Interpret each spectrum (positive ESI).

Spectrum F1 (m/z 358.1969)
strong (>30%): 209.0924 [C10H13N2O3+] 181.0969 [C9H13N2O2+] 132.1017 [C6H14NO2+] 116.0705 [C5H10NO2+] 86.0965 [C5H12N+] 70.0654 [C4H8N+]
medium (5-30%): 229.1556 [C11H21N2O3+] 215.1392 [C10H19N2O3+] 197.1291 [C10H17N2O2+] 189.1231 [C8H17N2O3+] 171.1125 [C8H15N2O2+] 143.1178 [C7H15N2O+] 84.0445 [C4H6NO+] 72.0809 [C4H10N+]
Annotation: C16H28N3O6+; most likely C16H27N3O6 as [M+H]+. No structure assigned. tR 1.4 min.
Structure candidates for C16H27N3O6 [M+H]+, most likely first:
Glu-Pro-Ile, CCC(C)C(NC(=O)C1CCCN1C(=O)C(N)CCC(=O)O)C(=O)O (0.15)
Glu-Pro-Leu, CC(C)CC(NC(=O)C1CCCN1C(=O)C(N)CCC(=O)O)C(=O)O (0.08)
Glu-Ile-Pro, CCC(C)C(NC(=O)C(N)CCC(=O)O)C(=O)N1CCCC1C(=O)O (0.06)
something else (0.71)

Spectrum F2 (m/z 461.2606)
strong (>30%): 86.0965 [C5H12N+] 72.0811 [C4H10N+]
medium (5-30%): 261.1439 [C11H21N2O5+] 247.1288 [C10H19N2O5+] 243.1337 [C11H19N2O4+] 229.1190 [C10H17N2O4+] 215.1391 [C10H19N2O3+] 215.1032 [C9H15N2O4+] 201.1229 [C9H17N2O3+] 197.1281 [C10H17N2O2+] 187.1083 [C8H15N2O3+] 173.1288 [C8H17N2O2+] 148.0605 [C5H10NO4+] 102.0546 [C4H8NO2+]
Annotation: C20H37N4O8+; most likely C20H36N4O8 as [M+H]+. No structure assigned. tR 1.5 min.

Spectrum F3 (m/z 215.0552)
strong (>30%): 183.0289 [C8H7O5+] 127.0390 [C6H7O3+]
medium (5-30%): 215.0555 [precursor] 187.0602 [C8H11O5+] 156.0656 155.0340 [C7H7O4+] 99.0441 [C5H7O2+]
weak (<5%): 184.0609 176.9384 172.0369 170.0481 149.9404 128.0425 84.9599
Annotation: C9H11O6+; most likely C9H10O6 as [M+H]+. No structure assigned. tR 1.5 min.
Structure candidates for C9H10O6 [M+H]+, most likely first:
COC(=O)C=C1OC(=O)C(OC)=C1OC (in silico) (0.09)
COC1=C(O)C(=O)C(OC)=C(OC)C1=O (in silico) (0.03)
something else (0.88)

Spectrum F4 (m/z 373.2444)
strong (>30%): 86.0965 [C5H12N+]
medium (5-30%): 227.1761 [C12H23N2O2+] 199.1806 [C11H23N2O+] 189.1236 [C8H17N2O3+] 185.1284 [C9H17N2O2+] 157.1339 [C8H17N2O+] 148.0609 [C5H10NO4+] 130.0499 [C5H8NO3+] 129.1022 [C6H13N2O+] 102.0551 [C4H8NO2+] 89.0598 84.0445 [C4H6NO+] 72.0811 [C4H10N+] 70.0655 [C4H8N+]
Annotation: C17H33N4O5+; most likely C17H32N4O5 as [M+H]+. No structure assigned. Likely class: Polypeptides. tR 1.5 min.
Structure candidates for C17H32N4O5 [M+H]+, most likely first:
CCC(C)C(NC(=O)C(C)NC(=O)C(N)C(C)C)C(=O)NC(C)C(=O)O (0.09)
CCC(C)C(NC(=O)C(NC(=O)C(C)N)C(C)C)C(=O)NC(C)C(=O)O (0.06)
CCC(C)C(NC(=O)CN)C(=O)NC(CC(C)C)C(=O)NC(C)C(=O)O (0.05)
something else (0.80)

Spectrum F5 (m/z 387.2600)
strong (>30%): 199.1803 [C11H23N2O+] 125.0233 [C6H5O3+] 86.0965 [C5H12N+]
medium (5-30%): 370.1777 227.1756 [C12H23N2O2+] 213.1600 [C11H21N2O2+] 185.1646 [C10H21N2O+] 175.1073 [C7H15N2O3+] 161.0921 [C6H13N2O3+] 129.1022 [C6H13N2O+] 84.0807 [C5H10N+] 72.0811 [C4H10N+] 70.0655 [C4H8N+]
weak (<5%): 185.0444 [C8H9O5+]
Annotation: C18H35N4O5+; most likely C18H34N4O5 as [M+H]+. No structure assigned. Likely class: Polypeptides. tR 1.6 min.

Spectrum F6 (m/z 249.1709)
strong (>30%): 249.1706 [precursor] 232.1451 [C13H18N3O+] 190.1228 [C12H16NO+] 189.1387 [C12H17N2+]
medium (5-30%): 226.9550 226.9239 224.9277 192.9110 191.1264 162.0428 114.1027 [C5H12N3+] 86.0966 [C5H12N+] 84.9599 72.0810 [C4H10N+]
Annotation: C13H21N4O+; most likely C13H20N4O as [M+H]+. No structure assigned. Likely class: Benzene and substituted derivatives. tR 1.6 min.
Structure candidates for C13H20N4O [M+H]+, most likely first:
N-[4-(diaminomethylideneamino)butyl]-2-phenylacetamide, NC(N)=NCCCCNC(=O)Cc1ccccc1 (0.41)
Cc1ccc(C(=O)NCCCCNC(=N)N)cc1 (0.04)
something else (0.55)

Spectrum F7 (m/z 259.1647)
strong (>30%): 259.1649 [precursor] 129.1023 [C6H13N2O+] 86.0965 [C5H12N+] 84.0808 [C5H10N+] 57.0703 [C4H9+]
medium (5-30%): 214.1072 [C10H16NO4+] 182.0819 [C9H12NO3+] 147.1131 [C6H15N2O2+] 130.0863 [C6H12NO2+] 101.1074 [C5H13N2+] 85.0648 [C5H9O+] 69.0703 [C5H9+]
weak (<5%): 132.1019 72.0810 [C4H10N+]
Annotation: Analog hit: Lys-C5:0 | CCCCC(=O)NC(CCCCN)C(=O)O | [M+H]+ | delta +27.9949 | +CO. (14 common, 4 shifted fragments) Likely C12H22N2O4, observed as [M+H]+. The formula is firmer than the structure. tR 1.6 min.

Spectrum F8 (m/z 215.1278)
strong (>30%): 215.1259 [precursor] 141.0546 [C7H9O3+] 133.1010 [C10H13+] 129.0546 [C6H9O3+] 123.0804 [C8H11O+] 111.0439 [C6H7O2+] 101.0597 [C5H9O2+] 95.0855 [C7H11+] 95.0491 [C6H7O+] 81.0700 [C6H9+]
medium (5-30%): 197.1168 [C11H17O3+] 179.1065 [C11H15O2+] 137.0960 [C9H13O+] 119.0856 [C9H11+]
Annotation: C11H19O4+; most likely C11H18O4 as [M+H]+. No structure assigned. tR 1.6 min.

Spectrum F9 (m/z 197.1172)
strong (>30%): 141.0546 [C7H9O3+] 95.0491 [C6H7O+]
medium (5-30%): 197.1170 [precursor] 179.1067 [C11H15O2+] 156.0291 137.0961 [C9H13O+] 133.1012 [C10H13+] 119.0856 [C9H11+] 109.1013 [C8H13+]
weak (<5%): 151.1123 139.0754 [C8H11O2+] 99.0439 97.0648 [C6H9O+] 93.0700 [C7H9+]
Annotation: The ion is C11H17O3+. Possibly an in-source product of F8. tR 1.6 min.

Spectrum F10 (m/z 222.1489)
strong (>30%): 222.1490 [precursor] 150.0913 [C9H12NO+]
medium (5-30%): 204.1387 [C13H18NO+] 194.1541 [C12H20NO+] 179.1064 [C11H15O2+] 163.0756 [C10H11O2+] 122.0962 [C8H12N+] 108.0807 [C7H10N+] 99.0443 [C5H7O2+] 73.0286 [C3H5O2+] 68.0498 [C4H6N+]
weak (<5%): 137.0960 [C9H13O+] 106.0650 [C7H8N+] 58.0656 [C3H8N+]
Annotation: The ion is C13H20NO2+. tR 1.7 min.

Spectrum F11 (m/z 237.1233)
strong (>30%): 237.1247 [precursor] 219.1135 [C12H15N2O2+] 191.1179 [C11H15N2O+] 141.0546 [C7H9O3+] 70.0653 [C4H8N+]
medium (5-30%): 213.9232 189.0435 171.0319 123.0439 [C7H7O2+] 122.0602 [C7H8NO+] 115.0862 [C5H11N2O+] 95.0492 [C6H7O+] 86.0965 [C5H12N+] 56.9652
Annotation: The ion is C12H17N2O3+. tR 1.7 min.

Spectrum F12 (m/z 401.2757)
strong (>30%): 86.0965 [C5H12N+] 72.0810 [C4H10N+]
medium (5-30%): 229.1546 [C11H21N2O3+] 213.1596 [C11H21N2O2+] 203.1397 [C9H19N2O3+] 199.1443 [C10H19N2O2+] 189.1227 [C8H17N2O3+] 187.1069 [C8H15N2O3+] 185.1649 [C10H21N2O+] 173.0924 [C7H13N2O3+] 171.1490 [C9H19N2O+] 116.0706 [C5H10NO2+] 70.0654 [C4H8N+]
weak (<5%): 268.1651 [C13H22N3O3+]
Annotation: C19H37N4O5+; most likely C19H36N4O5 as [M+H]+. No structure assigned. tR 1.7 min.
Structure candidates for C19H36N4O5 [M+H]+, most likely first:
CCC(C)C(NC(=O)C(NC(=O)C(N)C(C)C)C(C)C)C(=O)NC(C)C(=O)O (0.13)
CCC(C)C(NC(=O)C(C)NC(=O)C(NC(=O)C(N)C(C)C)C(C)C)C(=O)O (in silico) (0.06)
CC(C)CC(NC(=O)C(C)NC(=O)C(NC(=O)C(N)C(C)C)C(C)C)C(=O)O (in silico) (0.05)
something else (0.76)

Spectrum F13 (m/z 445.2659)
strong (>30%): 86.0965 [C5H12N+]
medium (5-30%): 261.1446 [C11H21N2O5+] 229.1183 [C10H17N2O4+] 215.1396 [C10H19N2O3+] 203.1393 [C9H19N2O3+] 197.1291 [C10H17N2O2+] 185.1289 [C9H17N2O2+] 157.1337 [C8H17N2O+] 148.0602 [C5H10NO4+] 116.0709 [C5H10NO2+] 72.0811 [C4H10N+] 70.0654 [C4H8N+]
weak (<5%): 201.1239 129.1022
Annotation: C20H37N4O7+; most likely C20H36N4O7 as [M+H]+. No structure assigned. tR 1.7 min.

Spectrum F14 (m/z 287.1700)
strong (>30%): 287.1709 [precursor] 70.0654 [C4H8N+]
medium (5-30%): 255.0478 228.1227 [C11H18NO4+] 227.1387 [C11H19N2O3+] 184.1335 [C10H18NO2+] 175.1187 [C6H15N4O2+] 158.0920 [C6H12N3O2+] 128.0707 [C6H10NO2+] 116.0706 [C5H10NO2+] 112.0869 [C5H10N3+] 86.0964 [C5H12N+] 72.0810 [C4H10N+] 57.0703 [C4H9+]
Annotation: C12H23N4O4+; most likely C12H22N4O4 as [M+H]+. No structure assigned. Likely class: Carboxylic acids and derivatives. tR 1.7 min.

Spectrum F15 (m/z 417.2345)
strong (>30%): 86.0965 [C5H12N+] 72.0810 [C4H10N+]
medium (5-30%): 201.1234 [C9H17N2O3+] 189.1233 [C8H17N2O3+] 187.1431 [C9H19N2O2+] 187.0713 [C7H11N2O4+] 185.1280 [C9H17N2O2+] 171.1128 [C8H15N2O2+] 143.1177 [C7H15N2O+] 133.0858 [C6H13O3+] 116.0708 [C5H10NO2+] 89.0597 [C4H9O2+] 70.0654 [C4H8N+]
weak (<5%): 157.1339 [C8H17N2O+]
Annotation: C18H33N4O7+; most likely C18H32N4O7 as [M+H]+. No structure assigned. Likely class: Polypeptides. tR 1.8 min.

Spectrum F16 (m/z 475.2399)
strong (>30%): 86.0965 [C5H12N+]
medium (5-30%): 247.1287 [C10H19N2O5+] 245.0767 [C9H13N2O6+] 243.1339 [C11H19N2O4+] 229.1180 [C10H17N2O4+] 217.0820 [C8H13N2O5+] 215.1391 [C10H19N2O3+] 201.1238 [C9H17N2O3+] 197.1288 [C10H17N2O2+] 187.1437 [C9H19N2O2+] 183.1129 [C9H15N2O2+] 132.1022 [C6H14NO2+] 87.0998 72.0810 [C4H10N+]
Annotation: The ion is C20H35N4O9+. Likely class: Polypeptides. tR 1.8 min.

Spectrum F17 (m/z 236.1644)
strong (>30%): 236.1654 [precursor] 86.0965 [C5H12N+]
medium (5-30%): 218.1541 [C14H20NO+]
weak (<5%): 213.9236 213.0216 194.1541 137.0462 114.0916 [C6H12NO+] 107.0852 105.0699 [C8H9+] 96.0808 [C6H10N+] 87.1001 81.0703 [C6H9+] 70.0656
Annotation: C14H22NO2+; most likely C14H21NO2 as [M+H]+. No structure assigned. tR 1.8 min.

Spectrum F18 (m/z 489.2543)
strong (>30%): 201.1235 [C9H17N2O3+] 86.0965 [C5H12N+]
medium (5-30%): 489.2562 [precursor] 261.1439 [C11H21N2O5+] 247.1280 [C10H19N2O5+] 243.1337 [C11H19N2O4+] 229.1183 [C10H17N2O4+] 215.1385 [C10H19N2O3+] 148.0605 [C5H10NO4+] 129.1022 [C6H13N2O+] 102.0549 [C4H8NO2+] 84.0807 [C5H10N+] 72.0810 [C4H10N+] 70.0653 [C4H8N+]
Annotation: C21H37N4O9+; most likely C21H36N4O9 as [M+H]+. No structure assigned. Likely class: Polypeptides. tR 1.8 min.

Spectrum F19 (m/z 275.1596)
strong (>30%): 146.1176 [C7H16NO2+] 86.0965 [C5H12N+] 84.0445 [C4H6NO+]
medium (5-30%): 258.1333 [C12H20NO5+] 212.1275 [C11H18NO3+] 198.1127 [C10H16NO3+] 130.0499 [C5H8NO3+] 72.0811
weak (<5%): 210.9518 184.1342 [C10H18NO2+] 141.0547 97.0651 87.0995 83.0856
Annotation: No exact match. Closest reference: gamma-Glutamylleucine, CC(C)CC(N=C(O)CCC(N)C(=O)O)C(=O)O ([M+H]+ 261.1445), shifted by +14.0157 (+CH2). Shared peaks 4, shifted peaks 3. That gives C12H22N2O5 ([M+H]+). Reads as one more CH2 (methylated form or homolog). The scaffold is a hypothesis. tR 1.8 min.

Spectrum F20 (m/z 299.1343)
strong (>30%): 299.1343 [precursor] 207.0766 [C10H11N2O3+] 180.1132 [C9H14N3O+] 165.0295 [C7H5N2O3+] 163.0866 [C9H11N2O+] 121.0395 [C6H5N2O+]
medium (5-30%): 267.1107 223.1201 206.0930 [C10H12N3O2+] 181.0975 [C9H13N2O2+] 136.0758 [C8H10NO+] 87.0442 [C4H7O2+] 86.0968 [C5H12N+] 70.0657 [C4H8N+]
Annotation: Formula C12H18N4O5 ([M+H]+), rings plus double bonds: 6. No structure assigned. tR 1.8 min.

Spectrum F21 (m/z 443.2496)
strong (>30%): 229.1546 [C11H21N2O3+] 215.1393 [C10H19N2O3+] 116.0707 [C5H10NO2+] 86.0965 [C5H12N+] 72.0811 [C4H10N+] 70.0654 [C4H8N+]
medium (5-30%): 229.1197 [C13H15N3O+•] 217.1197 215.1035 [C9H15N2O4+] 213.0866 [C9H13N2O4+] 201.1237 [C9H17N2O3+] 199.1812 [C11H23N2O+] 187.1080 [C8H15N2O3+] 120.0813 [C8H10N+]
Annotation: C20H35N4O7+; most likely C20H34N4O7 as [M+H]+. No structure assigned. tR 1.9 min.

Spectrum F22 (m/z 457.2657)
strong (>30%): 229.1546 [C11H21N2O3+] 86.0965 [C5H12N+] 72.0811 [C4H10N+] 70.0654 [C4H8N+]
medium (5-30%): 229.1178 [C10H17N2O4+] 215.1399 [C10H19N2O3+] 201.1227 [C9H17N2O3+] 183.1135 [C9H15N2O2+] 116.0708 [C5H10NO2+]
weak (<5%): 231.1710 197.1288 [C10H17N2O2+] 183.1495 102.0550 84.0444
Annotation: The ion is C21H37N4O7+. tR 1.9 min.

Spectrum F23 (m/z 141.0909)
strong (>30%): 113.9637 81.0700 [C6H9+]
medium (5-30%): 131.9742 99.0804 [C6H11O+] 90.9477 79.0544 [C6H7+] 72.9373 67.0546 [C5H7+]
weak (<5%): 109.0647 82.0733 74.0966 56.9426
Annotation: The ion is C8H13O2+. tR 2.1 min.

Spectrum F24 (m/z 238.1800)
strong (>30%): 238.1801 [precursor]
medium (5-30%): 220.1699 [C14H22NO+] 197.1175 133.0857 89.0598 87.0442 [C4H7O2+] 59.0495 [C3H7O+]
weak (<5%): 233.0701 219.1379 215.0586 133.1012 [C10H13+] 95.0854 [C7H11+] 73.0287 [C3H5O2+] 55.0545 [C4H7+]
Annotation: The ion is C14H24NO2+. tR 2.1 min.

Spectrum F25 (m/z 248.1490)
strong (>30%): 213.1120 [C11H17O4+] 155.0703 [C8H11O3+]
medium (5-30%): 195.1012 [C11H15O3+] 171.1017 [C9H15O3+] 163.0754 [C10H11O2+] 153.0910 [C9H13O2+] 127.0753 [C7H11O2+] 125.0961 [C8H13O+] 124.0865 111.0803 [C7H11O+] 109.0648 [C7H9O+] 93.0698 [C7H9+]
weak (<5%): 135.0806 [C9H11O+] 107.0856
Annotation: C11H22NO5+; most likely C11H18O5 as [M+NH4]+. No structure assigned. tR 2.1 min.

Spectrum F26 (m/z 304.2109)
strong (>30%): 304.2112 [precursor] 85.0285 [C4H5O2+]
medium (5-30%): 145.0495 [C6H9O4+] 144.1018 [C7H14NO2+] 125.0961 [C8H13O+] 89.0597 [C4H9O2+] 60.0812 [C3H10N+]
weak (<5%): 227.1274 136.0758 133.0859 103.0389 86.0965 [C5H12N+] 84.9599 83.0856 [C6H11+]
Annotation: Lipid: CAR 8:0;O (C15H29NO5, [M+H]+). Only the carbons, unsaturation and extra oxygens of the chain are known. tR 2.1 min.

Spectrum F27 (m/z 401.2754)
strong (>30%): 185.1649 [C10H21N2O+] 86.0965 [C5H12N+] 72.0810 [C4H10N+]
medium (5-30%): 270.1807 [C13H24N3O3+] 245.1862 [C12H25N2O3+] 213.1593 [C11H21N2O2+] 189.1235 [C8H17N2O3+] 70.0654 [C4H8N+]
weak (<5%): 284.0913 231.1709 171.1126 [C8H15N2O2+] 157.0979 132.1017 [C6H14NO2+] 129.1027 [C6H13N2O+]
Annotation: C19H37N4O5+; most likely C19H36N4O5 as [M+H]+. No structure assigned. Likely class: Polypeptides. tR 2.1 min.

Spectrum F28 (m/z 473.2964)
strong (>30%): 243.1343 [C11H19N2O4+] 86.0965 [C5H12N+] 72.0811 [C4H10N+]
medium (5-30%): 245.1864 [C12H25N2O3+] 231.1710 [C11H23N2O3+] 229.1179 [C10H17N2O4+] 215.1390 [C10H19N2O3+] 213.1595 [C11H21N2O2+] 201.1230 [C9H17N2O3+] 197.1282 [C10H17N2O2+] 185.1647 [C10H21N2O+] 132.1019 [C6H14NO2+] 70.0655 [C4H8N+]
weak (<5%): 84.0445 [C4H6NO+]
Annotation: C22H41N4O7+; most likely C22H40N4O7 as [M+H]+. No structure assigned. tR 2.1 min.

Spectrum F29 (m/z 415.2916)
strong (>30%): 86.0965 [C5H12N+]
medium (5-30%): 213.1593 [C11H21N2O2+] 185.1647 [C10H21N2O+] 185.1283 [C9H17N2O2+] 171.1127 [C8H15N2O2+] 157.1335 [C8H17N2O+] 143.1180 [C7H15N2O+] 89.0599 72.0810 [C4H10N+] 70.0654 [C4H8N+]
weak (<5%): 229.1551 [C11H21N2O3+] 141.1017 [C7H13N2O+] 133.0861 73.0288 [C3H5O2+]
Annotation: C20H39N4O5+; most likely C20H38N4O5 as [M+H]+. No structure assigned. Likely class: Polypeptides. tR 2.2 min.

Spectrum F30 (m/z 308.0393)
strong (>30%): 308.0396 [precursor] 276.0135 248.0189 [C11H6NO6+]
medium (5-30%): 294.0245 [C12H8NO8+] 277.0164 220.0240 [C10H6NO5+] 215.0186 [C8H7O7+] 152.0567
weak (<5%): 246.0031 218.0086 192.0293 187.9981
Annotation: Precursor ion composition C13H10NO8+; no structure assigned. tR 2.2 min.

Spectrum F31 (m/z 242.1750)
strong (>30%): 197.0122 149.0961 [C10H13O+] 121.1013 [C9H13+] 107.0856 [C8H11+] 93.0699 [C7H9+]
medium (5-30%): 220.0300 215.0231 179.0022 150.1000 131.0857 [C10H11+] 130.0500 86.0971 79.0546 [C6H7+] 67.0548 [C5H7+]
Annotation: C13H24NO3+; most likely C13H20O3 as [M+NH4]+. No structure assigned. tR 2.2 min.

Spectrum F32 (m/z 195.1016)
strong (>30%): 195.1015 [precursor] 177.0911 [C11H13O2+] 135.0441 [C8H7O2+]
medium (5-30%): 178.0945 149.0962 [C10H13O+] 136.0475 135.0804 [C9H11O+] 121.1011 [C9H13+] 113.9638 109.0648 [C7H9O+] 107.0856 [C8H11+] 89.0598 58.0656
weak (<5%): 133.0860
Annotation: C11H15O3+; most likely C11H14O3 as [M+H]+. No structure assigned. tR 2.2 min.
Structure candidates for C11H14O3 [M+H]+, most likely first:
Dehydrololiolide, (R)-, CC1(C)CC(=O)CC2(C)OC(=O)C=C12 (0.26)
something else (0.74)

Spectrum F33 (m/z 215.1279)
strong (>30%): 129.0547 [C6H9O3+] 101.0598 [C5H9O2+]
medium (5-30%): 165.0910 [C10H13O2+] 147.0804 [C10H11O+] 147.0653 [C6H11O4+] 141.0909 [C8H13O2+] 137.0961 [C9H13O+] 119.0856 [C9H11+] 115.0754 [C6H11O2+] 111.0441 [C6H7O2+] 91.0543 [C7H7+] 83.0493 [C5H7O+] 81.0701 [C6H9+] 55.0547 [C4H7+]
Annotation: C11H19O4+; most likely C11H18O4 as [M+H]+. No structure assigned. tR 2.2 min.

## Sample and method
Source given for the study: environmental samples
Mass spectrometer: Q Exactive
Preparation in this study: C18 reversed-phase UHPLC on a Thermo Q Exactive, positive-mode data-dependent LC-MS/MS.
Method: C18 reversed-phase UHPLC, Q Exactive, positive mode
Study: EMP 500 Metabolomics
Repository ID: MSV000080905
